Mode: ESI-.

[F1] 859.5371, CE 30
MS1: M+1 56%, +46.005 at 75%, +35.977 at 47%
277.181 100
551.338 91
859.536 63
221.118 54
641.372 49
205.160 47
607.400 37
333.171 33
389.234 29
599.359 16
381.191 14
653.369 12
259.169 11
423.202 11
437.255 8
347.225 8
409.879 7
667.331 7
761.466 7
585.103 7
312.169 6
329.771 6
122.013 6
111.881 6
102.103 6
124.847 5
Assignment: Not annotated. RT = 427 s

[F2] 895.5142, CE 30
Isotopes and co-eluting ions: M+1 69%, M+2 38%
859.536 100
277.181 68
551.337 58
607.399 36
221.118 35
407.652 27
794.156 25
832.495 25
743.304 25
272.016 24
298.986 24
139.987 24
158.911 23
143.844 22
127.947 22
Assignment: Not annotated. RT = 429 s

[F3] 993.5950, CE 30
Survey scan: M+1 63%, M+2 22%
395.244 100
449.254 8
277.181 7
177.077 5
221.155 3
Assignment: No annotation. RT = 432 s

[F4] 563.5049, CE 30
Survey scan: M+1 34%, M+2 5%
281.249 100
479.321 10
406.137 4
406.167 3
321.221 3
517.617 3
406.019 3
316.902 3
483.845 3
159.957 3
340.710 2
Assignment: Composition C36H67O4-; not identified further. Estimated probability 0.93. RT = 432 s

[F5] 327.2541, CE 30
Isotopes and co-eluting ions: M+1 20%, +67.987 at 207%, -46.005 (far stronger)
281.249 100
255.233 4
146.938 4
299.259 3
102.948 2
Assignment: Peaks explained: 281.249 C18H33O2-, 255.233 C16H31O2-. Composition C19H35O4-; not identified further. Estimated probability 0.99. RT = 433 s

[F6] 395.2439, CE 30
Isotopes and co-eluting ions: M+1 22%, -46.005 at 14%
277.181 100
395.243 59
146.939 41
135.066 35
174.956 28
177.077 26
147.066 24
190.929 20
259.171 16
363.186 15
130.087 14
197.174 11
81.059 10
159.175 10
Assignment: Fragments: 277.181 C17H25O3-, 177.077 C7H13O5-, 147.066 C6H11O4-, 135.066 C5H11O4-. Composition C22H35O6-; not identified further. Estimated probability 0.97. RT = 434 s

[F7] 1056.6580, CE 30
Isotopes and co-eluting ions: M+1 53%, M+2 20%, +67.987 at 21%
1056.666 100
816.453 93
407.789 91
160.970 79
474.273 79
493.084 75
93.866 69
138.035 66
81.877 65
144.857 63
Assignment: Unassigned. RT = 442 s

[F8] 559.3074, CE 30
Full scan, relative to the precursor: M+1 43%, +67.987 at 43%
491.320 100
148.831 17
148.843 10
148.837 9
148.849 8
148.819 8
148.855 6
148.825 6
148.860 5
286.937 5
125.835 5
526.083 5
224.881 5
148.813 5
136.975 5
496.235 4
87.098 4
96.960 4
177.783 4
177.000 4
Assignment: Unknown. RT = 453 s

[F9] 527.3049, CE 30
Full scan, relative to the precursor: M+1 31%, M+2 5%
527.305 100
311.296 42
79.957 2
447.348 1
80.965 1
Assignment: Likely formula C28H48O7S ([M-H]-, ion C28H47O7S-). Estimated probability 0.91. RT = 462 s

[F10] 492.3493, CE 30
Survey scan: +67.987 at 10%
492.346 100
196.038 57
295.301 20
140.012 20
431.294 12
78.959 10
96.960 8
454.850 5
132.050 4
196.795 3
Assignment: Peaks explained: 295.301 C20H39O-, 196.038 C5H11NO5P-, 140.012 C2H7NO4P-. Composition C25H51NO6P-; not identified further. Estimated probability 0.98. RT = 468 s

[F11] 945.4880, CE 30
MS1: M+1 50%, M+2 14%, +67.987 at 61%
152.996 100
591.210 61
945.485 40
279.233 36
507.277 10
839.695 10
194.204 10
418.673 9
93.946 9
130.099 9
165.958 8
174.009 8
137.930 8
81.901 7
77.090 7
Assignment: [M+Na-2H]- of C45H82O15P2: DLCL 36:4, CCCCCC=CC=CCCCCCCCCC(=O)OCC(O)COP(=O)(O)OCC(O)COP(=O)(O)OCC(O)COC(=O)CCCCCCCCC=CC=CCCCCC, or an isomer much like it. Another ion of the same compound would help confirm this. Estimated probability 0.92. RT = 473 s

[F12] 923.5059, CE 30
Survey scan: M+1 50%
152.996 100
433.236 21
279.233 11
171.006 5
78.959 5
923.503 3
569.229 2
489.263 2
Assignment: C45H82O15P2, [M-H]-: *OCC(O)COP(=O)(O)OCC(O)COP(=O)(O)OCC(O)CO* with * = 2 chains, 36:4 in total or an isomer (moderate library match). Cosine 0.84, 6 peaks. RT = 474 s

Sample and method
Species: Helicoverpa armigera
MS platform: Thermo Fusion Tribrid Orbitrap
Sample: time: mid response (12-24 h); material: whole larvae; treatment: artificial diet with rCanPI-7 protease inhibitor; medium: artificial diet; method: negative mode; sample source: Mid
Project: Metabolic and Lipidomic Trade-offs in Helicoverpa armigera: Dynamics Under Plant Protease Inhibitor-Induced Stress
